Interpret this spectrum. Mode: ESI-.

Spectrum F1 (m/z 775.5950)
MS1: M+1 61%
80.0476 (34), 168.0424 (55, C4H11NO4P-), 573.6635 (33), 623.8544 (34), 715.5737 (100, C40H80N2O6P- loss of C2H4O2)
ID: Fragments are those of a sphingomyelin. Mass fits SM 36:1;O2, C41H83N2O6P, as [M+HCOO]-. Retention 1276 s. Collision energy 25.

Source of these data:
Species: Mus musculus
Instrument: Thermo Q Exactive Plus Orbitrap
Study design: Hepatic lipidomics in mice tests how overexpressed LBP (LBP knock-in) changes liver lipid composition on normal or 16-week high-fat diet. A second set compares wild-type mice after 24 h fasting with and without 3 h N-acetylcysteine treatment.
Time: 3 h NAC
Treatment: 24 h fasting then N-acetylcysteine
Method: negative mode, reversed phase C18
Material: liver
Genotype: wild type
Title: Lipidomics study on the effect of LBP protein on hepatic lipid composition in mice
